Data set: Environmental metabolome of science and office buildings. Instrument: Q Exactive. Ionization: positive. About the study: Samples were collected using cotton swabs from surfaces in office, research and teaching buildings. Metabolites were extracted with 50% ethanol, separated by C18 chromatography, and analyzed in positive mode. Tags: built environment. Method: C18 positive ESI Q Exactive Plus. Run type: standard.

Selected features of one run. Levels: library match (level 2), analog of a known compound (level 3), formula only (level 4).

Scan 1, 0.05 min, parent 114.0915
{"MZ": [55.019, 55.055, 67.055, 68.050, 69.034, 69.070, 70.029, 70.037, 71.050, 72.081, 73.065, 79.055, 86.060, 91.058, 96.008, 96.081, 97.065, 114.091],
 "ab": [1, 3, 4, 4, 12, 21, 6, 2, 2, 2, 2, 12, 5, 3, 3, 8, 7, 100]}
Ion formula C6H12NO+; adduct and structure open. Estimated probability 1.00.
Peak assignments: 114.091 C6H12NO+ (precursor); 97.065 C6H9O+ (NH3 lost); 96.081 C6H10N+ (H2O lost); 86.060 C4H8NO+ (C2H4 lost); 79.055 C6H7+ (H2O + NH3 lost); 73.065 C4H9O+ (C2H3N lost); 72.081 C4H10N+ (C2H2O lost); 71.050 C4H7O+ (C2H5N lost); 70.029 C3H4NO+ (C3H8 lost); 69.070 C5H9+ (CH3NO lost); 69.034 C4H5O+ (C2H7N lost); 68.050 C4H6N+ (C2H6O lost); 67.055 C5H7+ (CH5NO lost); 55.055 C4H7+ (C2H5NO lost); 55.019 C3H3O+ (C3H9N lost)

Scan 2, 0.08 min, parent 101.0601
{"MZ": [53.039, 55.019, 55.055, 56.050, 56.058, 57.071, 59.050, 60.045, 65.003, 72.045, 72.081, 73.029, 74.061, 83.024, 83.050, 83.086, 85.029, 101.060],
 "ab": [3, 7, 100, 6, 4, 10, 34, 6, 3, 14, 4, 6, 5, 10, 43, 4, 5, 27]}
C5H9O2+; most likely C5H8O2 as [M+H]+. No structure assigned. Likely class: Lactones. Estimated probability 0.93.
Peak assignments: 101.060 C5H9O2+ (precursor); 85.029 C4H5O2+ (CH4 lost); 83.050 C5H7O+ (H2O lost); 73.029 C3H5O2+ (C2H4 lost); 59.050 C3H7O+ (C2H2O lost); 57.071 C4H9+ (CO2 lost); 55.055 C4H7+ (CH2O2 lost); 55.019 C3H3O+ (C2H6O lost)
Candidates for C5H8O2 [M+H]+, with the chance of each: 5-valerolactone, O=C1CCCCO1 (0.46); pent-2-enoic acid, CCC=CC(=O)O (0.09); 4-ethyloxetan-2-one, CCC1CC(=O)O1 (0.05); something else (0.40)

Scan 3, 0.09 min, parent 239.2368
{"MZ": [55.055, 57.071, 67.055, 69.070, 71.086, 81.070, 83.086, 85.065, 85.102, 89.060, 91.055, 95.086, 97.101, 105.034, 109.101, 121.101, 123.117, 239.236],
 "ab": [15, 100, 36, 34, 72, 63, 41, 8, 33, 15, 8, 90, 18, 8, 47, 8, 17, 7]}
Ion formula C16H31O+; adduct and structure open. Likely class: Fatty Acyls. Estimated probability 1.00.
Peak assignments: 239.236 C16H31O+ (precursor); 123.117 C9H15+; 121.101 C9H13+; 109.101 C8H13+; 97.101 C7H13+; 95.086 C7H11+; 85.102 C6H13+; 85.065 C5H9O+; 83.086 C6H11+; 81.070 C6H9+; 71.086 C5H11+; 69.070 C5H9+; 67.055 C5H7+; 57.071 C4H9+; 55.055 C4H7+

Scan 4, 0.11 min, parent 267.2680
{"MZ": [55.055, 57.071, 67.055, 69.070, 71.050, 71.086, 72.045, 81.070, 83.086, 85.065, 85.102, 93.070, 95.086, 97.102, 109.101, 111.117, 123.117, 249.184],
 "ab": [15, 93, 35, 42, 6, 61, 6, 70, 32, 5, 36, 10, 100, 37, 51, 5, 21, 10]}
Ion formula C18H35O+; adduct and structure open. Estimated probability 1.00.
Peak assignments: 123.117 C9H15+; 111.117 C8H15+; 109.101 C8H13+; 97.102 C7H13+; 95.086 C7H11+; 93.070 C7H9+; 85.102 C6H13+; 85.065 C5H9O+; 83.086 C6H11+; 81.070 C6H9+; 71.086 C5H11+; 71.050 C4H7O+; 69.070 C5H9+; 67.055 C5H7+; 57.071 C4H9+; 55.055 C4H7+
Candidates for C18H34O [M+H]+, with the chance of each: octadec-1-yn-3-ol, C#CC(O)CCCCCCCCCCCCCCC (0.05); octadec-1-en-5-one, C=CCCC(=O)CCCCCCCCCCCCC (0.05); octadec-17-en-6-one, C=CCCCCCCCCCCC(=O)CCCCC (0.04); something else (0.86)

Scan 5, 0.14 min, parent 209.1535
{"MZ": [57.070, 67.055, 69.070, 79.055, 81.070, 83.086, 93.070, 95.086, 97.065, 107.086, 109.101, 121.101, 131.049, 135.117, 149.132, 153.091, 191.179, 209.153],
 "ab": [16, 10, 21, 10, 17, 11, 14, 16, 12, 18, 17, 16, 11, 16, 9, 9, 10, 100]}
Ion formula C13H21O2+; adduct and structure open. Estimated probability 1.00.
Peak assignments: 209.153 C13H21O2+ (precursor); 153.091 C9H13O2+ (C4H8 lost); 149.132 C11H17+ (C2H4O2 lost); 135.117 C10H15+ (C3H6O2 lost); 121.101 C9H13+ (C4H8O2 lost); 109.101 C8H13+; 107.086 C8H11+; 97.065 C6H9O+; 95.086 C7H11+; 93.070 C7H9+; 83.086 C6H11+; 81.070 C6H9+; 79.055 C6H7+; 69.070 C5H9+; 67.055 C5H7+; 57.070 C4H9+

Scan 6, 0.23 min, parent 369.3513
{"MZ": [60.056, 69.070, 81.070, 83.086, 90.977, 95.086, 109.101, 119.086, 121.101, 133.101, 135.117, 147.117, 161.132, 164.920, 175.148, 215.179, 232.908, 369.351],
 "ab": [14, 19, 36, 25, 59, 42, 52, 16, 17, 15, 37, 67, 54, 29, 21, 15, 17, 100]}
Ion formula C27H45+; adduct and structure open. Likely class: Steroids and steroid derivatives. Estimated probability 1.00.
Peak assignments: 369.351 C27H45+ (precursor); 215.179 C16H23+; 175.148 C13H19+; 161.132 C12H17+; 147.117 C11H15+; 135.117 C10H15+; 133.101 C10H13+; 121.101 C9H13+; 119.086 C9H11+; 109.101 C8H13+; 95.086 C7H11+; 83.086 C6H11+; 81.070 C6H9+; 69.070 C5H9+

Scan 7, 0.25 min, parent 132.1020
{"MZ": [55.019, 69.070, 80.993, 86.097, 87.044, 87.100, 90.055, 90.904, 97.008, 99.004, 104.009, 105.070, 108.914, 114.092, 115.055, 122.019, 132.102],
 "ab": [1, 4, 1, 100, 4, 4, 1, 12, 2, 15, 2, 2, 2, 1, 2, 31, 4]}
C6H14NO2+; most likely C6H13NO2 as [M+H]+. No structure assigned. Likely class: Carboxylic acids and derivatives. Estimated probability 0.99.
Peak assignments: 132.102 C6H14NO2+ (precursor); 86.097 C5H12N+ (CH2O2 lost); 69.070 C5H9+ (CH5NO2 lost)
Candidates for C6H13NO2 [M+H]+, with the chance of each: Leucine, CC(C)CC(N)C(=O)O (0.30); Isoleucine, CCC(C)C(N)C(=O)O (0.13); Norleucine, CCCCC(N)C(=O)O (0.03); something else (0.54)

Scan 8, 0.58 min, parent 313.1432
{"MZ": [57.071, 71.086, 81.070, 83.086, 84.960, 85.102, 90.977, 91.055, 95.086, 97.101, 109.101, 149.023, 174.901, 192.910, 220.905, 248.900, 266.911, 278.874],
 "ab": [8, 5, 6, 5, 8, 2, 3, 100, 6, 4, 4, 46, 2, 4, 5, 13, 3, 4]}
Benzyl butyl phthalate, CCCCOC(=O)c1ccccc1C(=O)OCc1ccccc1 or a close isomer (C19H20O4, [M+H]+). Likely class: Benzene and substituted derivatives. Estimated probability 0.91.
Peak assignments: 149.023 C8H5O3+; 95.086 C7H11+; 91.055 C7H7+; 83.086 C6H11+; 81.070 C6H9+; 71.086 C5H11+; 57.071 C4H9+
Candidates for C19H20O4 [M+H]+, with the chance of each: Benzyl butyl phthalate, CCCCOC(=O)c1ccccc1C(=O)OCc1ccccc1 (0.45); something else (0.55)

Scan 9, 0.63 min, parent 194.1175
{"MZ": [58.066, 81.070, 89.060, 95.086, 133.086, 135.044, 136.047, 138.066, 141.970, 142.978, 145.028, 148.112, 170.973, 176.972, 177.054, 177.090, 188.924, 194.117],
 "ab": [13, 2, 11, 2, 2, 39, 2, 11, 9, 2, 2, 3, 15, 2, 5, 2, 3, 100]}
Ion formula C11H16NO2+; adduct and structure open. Estimated probability 0.99.
Peak assignments: 194.117 C11H16NO2+ (precursor); 148.112 C10H14N+ (CH2O2 lost); 135.044 C8H7O2+ (C3H9N lost); 95.086 C7H11+ (C4H5NO2 lost); 81.070 C6H9+; 58.066 C3H8N+
Candidates, with the chance of each: 4-[2-(methylamino)propyl]benzoic acid, CNC(C)Cc1ccc(C(=O)O)cc1 as [M+H]+ (0.06); 3,4-Methylenedioxy-N-methylamphetamine (MDMA), CNC(C)Cc1ccc2c(c1)OCO2 as [M+H]+ (0.06); (4-carboxyphenyl)methyl-trimethylazanium, C[N+](C)(C)Cc1ccc(C(=O)O)cc1 as [M]+ (0.05); something else (0.83)

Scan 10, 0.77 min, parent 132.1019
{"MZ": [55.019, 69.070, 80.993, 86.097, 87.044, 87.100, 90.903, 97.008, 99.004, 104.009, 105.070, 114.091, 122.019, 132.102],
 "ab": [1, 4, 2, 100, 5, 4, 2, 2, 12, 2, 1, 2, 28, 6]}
C6H14NO2+; most likely C6H13NO2 as [M+H]+. No structure assigned. Likely class: Carboxylic acids and derivatives. Estimated probability 0.98.
Peak assignments: 132.102 C6H14NO2+ (precursor); 87.044 C4H7O2+ (C2H7N lost); 86.097 C5H12N+ (CH2O2 lost); 69.070 C5H9+ (CH5NO2 lost)
Candidates for C6H13NO2 [M+H]+, with the chance of each: Leucine, CC(C)CC(N)C(=O)O (0.30); Isoleucine, CCC(C)C(N)C(=O)O (0.13); Norleucine, CCCCC(N)C(=O)O (0.03); something else (0.54)

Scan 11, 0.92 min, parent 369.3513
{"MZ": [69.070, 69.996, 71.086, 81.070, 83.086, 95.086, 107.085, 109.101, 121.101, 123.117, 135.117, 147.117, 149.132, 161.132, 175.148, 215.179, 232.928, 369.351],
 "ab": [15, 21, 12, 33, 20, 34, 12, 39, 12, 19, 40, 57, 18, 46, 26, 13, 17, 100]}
Ion formula C27H45+; adduct and structure open. Likely class: Steroids and steroid derivatives. Estimated probability 1.00.
Peak assignments: 369.351 C27H45+ (precursor); 215.179 C16H23+; 175.148 C13H19+; 161.132 C12H17+; 149.132 C11H17+; 147.117 C11H15+; 135.117 C10H15+; 123.117 C9H15+; 121.101 C9H13+; 109.101 C8H13+; 107.085 C8H11+; 95.086 C7H11+; 83.086 C6H11+; 81.070 C6H9+; 71.086 C5H11+; 69.070 C5H9+

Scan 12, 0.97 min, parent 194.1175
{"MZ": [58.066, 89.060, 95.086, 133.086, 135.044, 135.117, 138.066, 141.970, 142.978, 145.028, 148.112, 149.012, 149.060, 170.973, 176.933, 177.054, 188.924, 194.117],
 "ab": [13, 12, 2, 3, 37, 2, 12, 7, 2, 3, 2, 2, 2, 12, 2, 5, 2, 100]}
Ion formula C11H16NO2+; adduct and structure open. Estimated probability 0.99.
Peak assignments: 194.117 C11H16NO2+ (precursor); 149.060 C9H9O2+ (C2H7N lost); 148.112 C10H14N+ (CH2O2 lost); 135.117 C10H15+ (CHNO2 lost); 135.044 C8H7O2+ (C3H9N lost); 95.086 C7H11+ (C4H5NO2 lost); 58.066 C3H8N+
Candidates, with the chance of each: 4-[2-(methylamino)propyl]benzoic acid, CNC(C)Cc1ccc(C(=O)O)cc1 as [M+H]+ (0.06); 3,4-Methylenedioxy-N-methylamphetamine (MDMA), CNC(C)Cc1ccc2c(c1)OCO2 as [M+H]+ (0.06); (4-carboxyphenyl)methyl-trimethylazanium, C[N+](C)(C)Cc1ccc(C(=O)O)cc1 as [M]+ (0.05); something else (0.83)

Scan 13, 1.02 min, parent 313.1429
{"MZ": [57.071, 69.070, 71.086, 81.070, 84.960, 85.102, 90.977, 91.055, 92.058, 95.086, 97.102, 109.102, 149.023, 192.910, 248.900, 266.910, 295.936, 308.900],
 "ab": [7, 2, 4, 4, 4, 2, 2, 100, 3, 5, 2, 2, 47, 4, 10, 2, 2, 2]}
Benzyl butyl phthalate, CCCCOC(=O)c1ccccc1C(=O)OCc1ccccc1 or a close isomer (C19H20O4, [M+H]+). Likely class: Benzene and substituted derivatives. Estimated probability 0.93.
Peak assignments: 149.023 C8H5O3+; 95.086 C7H11+; 91.055 C7H7+; 81.070 C6H9+; 71.086 C5H11+; 57.071 C4H9+
Candidates for C19H20O4 [M+H]+, with the chance of each: Benzyl butyl phthalate, CCCCOC(=O)c1ccccc1C(=O)OCc1ccccc1 (0.45); something else (0.55)

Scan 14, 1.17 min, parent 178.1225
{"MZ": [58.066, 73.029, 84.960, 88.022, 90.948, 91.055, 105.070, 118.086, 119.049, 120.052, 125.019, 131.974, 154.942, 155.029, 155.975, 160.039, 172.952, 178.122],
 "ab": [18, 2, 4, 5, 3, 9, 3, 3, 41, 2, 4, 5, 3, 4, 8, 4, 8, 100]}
Ion formula C11H16NO+; adduct and structure open. Estimated probability 0.99.
Peak assignments: 178.122 C11H16NO+ (precursor); 119.049 C8H7O+ (C3H9N lost); 105.070 C8H9+ (C3H7NO lost); 91.055 C7H7+ (C4H9NO lost); 58.066 C3H8N+
Candidates for C11H16NO [M]+, with the chance of each: (2-formylphenyl)methyl-trimethylazanium, C[N+](C)(C)Cc1ccccc1C=O (0.30); (3-formylphenyl)methyl-trimethylazanium, C[N+](C)(C)Cc1cccc(C=O)c1 (0.27); trimethyl(phenacyl)azanium, C[N+](C)(C)CC(=O)c1ccccc1 (0.10); (4-formylphenyl)methyl-trimethylazanium, C[N+](C)(C)Cc1ccc(C=O)cc1 (0.08); something else (0.25)

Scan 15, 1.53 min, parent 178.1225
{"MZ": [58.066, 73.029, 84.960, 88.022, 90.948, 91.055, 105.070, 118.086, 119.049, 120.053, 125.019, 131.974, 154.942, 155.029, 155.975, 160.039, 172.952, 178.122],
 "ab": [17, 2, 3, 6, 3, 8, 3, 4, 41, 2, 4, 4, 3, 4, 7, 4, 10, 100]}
C11H16NO+; most likely C11H15NO as [M+H]+. No structure assigned. Estimated probability 0.92.
Peak assignments: 178.122 C11H16NO+ (precursor); 119.049 C8H7O+ (C3H9N lost); 105.070 C8H9+ (C3H7NO lost); 91.055 C7H7+ (C4H9NO lost); 58.066 C3H8N+

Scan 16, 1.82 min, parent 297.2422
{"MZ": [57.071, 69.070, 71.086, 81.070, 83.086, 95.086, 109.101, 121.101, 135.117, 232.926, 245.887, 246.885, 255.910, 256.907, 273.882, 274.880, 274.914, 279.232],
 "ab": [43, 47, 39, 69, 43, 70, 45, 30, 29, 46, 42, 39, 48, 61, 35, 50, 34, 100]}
Ion formula C18H33O3+; adduct and structure open. Estimated probability 1.00.
Peak assignments: 279.232 C18H31O2+ (H2O lost); 135.117 C10H15+; 121.101 C9H13+; 109.101 C8H13+; 95.086 C7H11+; 83.086 C6H11+; 81.070 C6H9+; 71.086 C5H11+; 69.070 C5H9+; 57.071 C4H9+

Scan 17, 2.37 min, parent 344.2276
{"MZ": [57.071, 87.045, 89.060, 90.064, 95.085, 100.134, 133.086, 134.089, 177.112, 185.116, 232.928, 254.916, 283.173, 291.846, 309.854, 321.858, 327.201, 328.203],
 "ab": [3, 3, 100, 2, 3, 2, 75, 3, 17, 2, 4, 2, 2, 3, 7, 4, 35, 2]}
C14H30O8, seen as [M+NH4]+; assigned to heptaethylene glycol, OCCOCCOCCOCCOCCOCCOCCO. Likely class: Organooxygen compounds. Estimated probability 0.95.
Peak assignments: 327.201 C14H31O8+ (NH3 lost); 177.112 C8H17O4+ from *CCOCCOCCOCCO; 133.086 C6H13O3+ from *CCOCCOCCO; 89.060 C4H9O2+ from *CCOCCO
Candidates for C14H30O8 [M+NH4]+, with the chance of each: heptaethylene glycol, OCCOCCOCCOCCOCCOCCOCCO (0.95); something else (0.05)

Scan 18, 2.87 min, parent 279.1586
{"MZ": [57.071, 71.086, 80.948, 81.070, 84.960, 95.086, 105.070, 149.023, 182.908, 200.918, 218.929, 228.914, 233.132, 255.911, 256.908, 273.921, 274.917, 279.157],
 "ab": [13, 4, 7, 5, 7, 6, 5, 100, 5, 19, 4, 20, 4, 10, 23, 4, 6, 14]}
C16H23O4+; most likely C16H22O4 as [M+H]+. No structure assigned. Likely class: Benzene and substituted derivatives. Estimated probability 0.97.
Peak assignments: 279.157 C16H23O4+ (precursor); 149.023 C8H5O3+; 105.070 C8H9+; 95.086 C7H11+; 81.070 C6H9+; 71.086 C5H11+; 57.071 C4H9+
Candidates for C16H22O4 [M+H]+, with the chance of each: Dibutyl phthalate, CCCCOC(=O)c1ccccc1C(=O)OCCCC (0.08); MEHP, CCCCC(CC)COC(=O)c1ccccc1C(=O)O (0.08); Diisobutyl phthalate, CC(C)COC(=O)c1ccccc1C(=O)OCC(C)C (0.04); Octyl hydrogen phthalate, CCCCCCCCOC(=O)c1ccccc1C(=O)O (0.03); something else (0.77)

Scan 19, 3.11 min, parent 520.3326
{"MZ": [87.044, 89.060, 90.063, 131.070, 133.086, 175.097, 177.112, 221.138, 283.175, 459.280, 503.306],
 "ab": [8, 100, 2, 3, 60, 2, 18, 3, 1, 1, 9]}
[M+NH4]+ of undecaethylene glycol (C22H46O12); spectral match. OCCOCCOCCOCCOCCOCCOCCOCCOCCOCCOCCO. Compound class: Organooxygen compounds.
Peak assignments: 503.306 C22H47O12+ (NH3 lost); 221.138 C10H21O5+ from *CCOCCOCCOCCOCCO; 177.112 C8H17O4+ from *CCOCCOCCOCCO; 175.097 C8H15O4+; 133.086 C6H13O3+ from *CCOCCOCCO; 131.070 C6H11O3+; 89.060 C4H9O2+ from *CCOCCO; 87.044 C4H7O2+

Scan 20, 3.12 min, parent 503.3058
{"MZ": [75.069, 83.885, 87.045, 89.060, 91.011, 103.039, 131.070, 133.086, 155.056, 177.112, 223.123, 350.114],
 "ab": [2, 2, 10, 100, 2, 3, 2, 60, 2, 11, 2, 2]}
Putatively undecaethylene glycol (C22H46O12, [M+H]+): OCCOCCOCCOCCOCCOCCOCCOCCOCCOCCOCCO. Belongs to Organic oxygen compounds / Organooxygen compounds.
Peak assignments: 177.112 C8H17O4+ from *CCOCCOCCOCCO; 133.086 C6H13O3+ from *CCOCCOCCO; 131.070 C6H11O3+; 89.060 C4H9O2+ from *CCOCCO; 87.045 C4H7O2+

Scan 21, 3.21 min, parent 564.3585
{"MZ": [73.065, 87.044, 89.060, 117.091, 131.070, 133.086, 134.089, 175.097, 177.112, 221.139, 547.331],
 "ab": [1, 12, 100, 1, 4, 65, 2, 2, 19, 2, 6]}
C24H50O13, seen as [M+NH4]+. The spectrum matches dodecaethylene glycol, OCCOCCOCCOCCOCCOCCOCCOCCOCCOCCOCCOCCO (MSI level 2). Class: Organooxygen compounds.
Peak assignments: 547.331 C24H51O13+ (NH3 lost); 221.139 C10H21O5+ from *CCOCCOCCOCCOCCO; 177.112 C8H17O4+ from *CCOCCOCCOCCO; 175.097 C8H15O4+; 133.086 C6H13O3+ from *CCOCCOCCO; 131.070 C6H11O3+; 117.091 C6H13O2+; 89.060 C4H9O2+ from *CCOCCO; 87.044 C4H7O2+; 73.065 C4H9O+

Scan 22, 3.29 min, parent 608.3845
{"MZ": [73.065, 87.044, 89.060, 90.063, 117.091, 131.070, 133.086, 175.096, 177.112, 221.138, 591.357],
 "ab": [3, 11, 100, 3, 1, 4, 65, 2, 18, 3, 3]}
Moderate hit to HO-PEG13-OH, OCCOCCOCCOCCOCCOCCOCCOCCOCCOCCOCCOCCOCCO; C26H54O14 as [M+NH4]+. The formula is firmer than the structure.
Peak assignments: 221.138 C10H21O5+; 177.112 C8H17O4+; 133.086 C6H13O3+; 117.091 C6H13O2+; 89.060 C4H9O2+; 87.044 C4H7O2+; 73.065 C4H9O+

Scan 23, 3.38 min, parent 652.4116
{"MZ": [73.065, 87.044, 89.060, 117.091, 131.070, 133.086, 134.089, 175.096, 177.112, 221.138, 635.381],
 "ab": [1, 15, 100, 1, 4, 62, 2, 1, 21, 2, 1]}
Level 3: C28H58O15 | [M+NH4]+ | HO-PEG14-OH or isomer | OCCOCCOCCOCCOCCOCCOCCOCCOCCOCCOCCOCCOCCOCCO.
Peak assignments: 221.138 C10H21O5+; 177.112 C8H17O4+; 175.096 C8H15O4+; 133.086 C6H13O3+; 131.070 C6H11O3+; 117.091 C6H13O2+; 89.060 C4H9O2+; 87.044 C4H7O2+; 73.065 C4H9O+

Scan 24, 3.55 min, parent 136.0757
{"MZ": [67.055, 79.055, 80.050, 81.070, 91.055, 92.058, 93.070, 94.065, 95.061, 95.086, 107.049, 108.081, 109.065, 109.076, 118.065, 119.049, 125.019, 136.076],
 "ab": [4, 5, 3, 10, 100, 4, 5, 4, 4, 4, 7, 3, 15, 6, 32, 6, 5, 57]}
Ion formula C8H10NO+; adduct and structure open. Estimated probability 1.00.
Peak assignments: 136.076 C8H10NO+ (precursor); 119.049 C8H7O+ (NH3 lost); 118.065 C8H8N+ (H2O lost); 109.065 C7H9O+ (HCN lost); 107.049 C7H7O+ (CH3N lost); 94.065 C6H8N+ (C2H2O lost); 93.070 C7H9+ (HNCO lost); 91.055 C7H7+ (CH3NO lost); 81.070 C6H9+ (C2HNO lost); 79.055 C6H7+ (C2H3NO lost)

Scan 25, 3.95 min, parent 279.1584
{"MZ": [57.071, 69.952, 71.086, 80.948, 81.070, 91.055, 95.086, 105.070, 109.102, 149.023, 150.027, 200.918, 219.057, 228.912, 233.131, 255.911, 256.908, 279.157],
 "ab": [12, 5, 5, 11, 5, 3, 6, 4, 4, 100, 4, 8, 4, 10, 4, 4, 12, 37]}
C16H23O4+; most likely C16H22O4 as [M+H]+. No structure assigned. Likely class: Benzene and substituted derivatives. Estimated probability 0.91.
Peak assignments: 279.157 C16H23O4+ (precursor); 149.023 C8H5O3+; 109.102 C8H13+; 105.070 C8H9+; 95.086 C7H11+; 81.070 C6H9+; 71.086 C5H11+; 57.071 C4H9+
Candidates for C16H22O4 [M+H]+, with the chance of each: Dibutyl phthalate, CCCCOC(=O)c1ccccc1C(=O)OCCCC (0.13); Diisobutyl phthalate, CC(C)COC(=O)c1ccccc1C(=O)OCC(C)C (0.05); O=C1CCC2(CC1)OOC1(O2)C2CC3CC(C2)CC1C3 (0.04); MEHP, CCCCC(CC)COC(=O)c1ccccc1C(=O)O (0.03); something else (0.75)

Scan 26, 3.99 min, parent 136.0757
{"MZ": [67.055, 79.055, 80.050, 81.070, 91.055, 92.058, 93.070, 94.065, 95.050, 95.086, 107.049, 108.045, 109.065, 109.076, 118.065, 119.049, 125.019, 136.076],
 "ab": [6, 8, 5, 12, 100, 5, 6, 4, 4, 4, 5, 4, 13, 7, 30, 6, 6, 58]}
Ion formula C8H10NO+; adduct and structure open. Estimated probability 1.00.
Peak assignments: 136.076 C8H10NO+ (precursor); 119.049 C8H7O+ (NH3 lost); 118.065 C8H8N+ (H2O lost); 109.065 C7H9O+ (HCN lost); 107.049 C7H7O+ (CH3N lost); 95.050 C6H7O+ (C2H3N lost); 93.070 C7H9+ (HNCO lost); 91.055 C7H7+ (CH3NO lost); 81.070 C6H9+ (C2HNO lost); 80.050 C5H6N+ (C3H4O lost); 79.055 C6H7+ (C2H3NO lost); 67.055 C5H7+ (C3H3NO lost)

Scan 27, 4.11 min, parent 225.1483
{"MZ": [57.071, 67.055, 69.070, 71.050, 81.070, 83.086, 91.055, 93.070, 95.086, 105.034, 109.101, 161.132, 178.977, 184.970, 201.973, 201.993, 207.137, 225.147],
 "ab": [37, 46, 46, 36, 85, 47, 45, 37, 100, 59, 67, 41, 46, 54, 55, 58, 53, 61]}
C13H21O3+; most likely C13H20O3 as [M+H]+. No structure assigned. Estimated probability 1.00.
Peak assignments: 225.147 C13H21O3+ (precursor); 161.132 C12H17+ (CH2O2 + H2O lost); 109.101 C8H13+; 105.034 C7H5O+; 95.086 C7H11+; 93.070 C7H9+; 91.055 C7H7+; 83.086 C6H11+; 81.070 C6H9+; 71.050 C4H7O+; 69.070 C5H9+; 67.055 C5H7+; 57.071 C4H9+
Candidates for C13H20O3 [M+H]+, with the chance of each: Methyl jasmonate, CCC=CCC1C(=O)CCC1CC(=O)OC (0.17); 3-[(E)-dec-1-enyl]oxetane-2,4-dione, CCCCCCCCC=CC1C(=O)OC1=O (0.05); 3-[(E)-non-1-enyl]oxolane-2,5-dione, CCCCCCCC=CC1CC(=O)OC1=O (0.04); something else (0.74)

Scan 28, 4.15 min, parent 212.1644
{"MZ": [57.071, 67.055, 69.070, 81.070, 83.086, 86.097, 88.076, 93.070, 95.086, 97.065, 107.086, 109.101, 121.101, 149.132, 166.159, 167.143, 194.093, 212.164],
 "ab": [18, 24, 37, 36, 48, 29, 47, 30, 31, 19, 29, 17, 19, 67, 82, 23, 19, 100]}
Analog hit: Dodecanedioic acid | O=C(O)CCCCCCCCCCC(=O)O | [M+H-H2O]+ | delta -0.9840 | +HN -O. (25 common, 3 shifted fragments) Ion formula C12H22NO2+. The link is tentative.
Peak assignments: 212.164 C12H22NO2+ (precursor); 167.143 C11H19O+ (CH3NO lost); 166.159 C11H20N+ (CH2O2 lost); 149.132 C11H17+ (CH5NO2 lost); 121.101 C9H13+ (C3H9NO2 lost); 109.101 C8H13+; 107.086 C8H11+; 97.065 C6H9O+; 95.086 C7H11+; 93.070 C7H9+; 88.076 C4H10NO+; 83.086 C6H11+; 81.070 C6H9+; 69.070 C5H9+; 67.055 C5H7+; 57.071 C4H9+

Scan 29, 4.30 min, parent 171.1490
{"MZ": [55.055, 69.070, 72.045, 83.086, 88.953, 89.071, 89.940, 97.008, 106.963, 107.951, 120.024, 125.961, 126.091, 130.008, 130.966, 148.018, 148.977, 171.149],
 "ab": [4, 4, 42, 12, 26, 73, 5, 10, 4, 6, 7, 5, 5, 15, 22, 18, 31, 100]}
Ion formula C9H19N2O+; adduct and structure open. Estimated probability 0.96.
Peak assignments: 171.149 C9H19N2O+ (precursor); 126.091 C7H12NO+ (C2H7N lost); 89.071 C3H9N2O+ (C6H10 lost); 83.086 C6H11+ (C3H8N2O lost); 72.045 C3H6NO+ (C6H13N lost); 69.070 C5H9+; 55.055 C4H7+
Candidates for C9H18N2O [M+H]+, with the chance of each: 3-Cyclohexyl-1,1-dimethylurea, CN(C)C(=O)NC1CCCCC1 (0.37); something else (0.63)
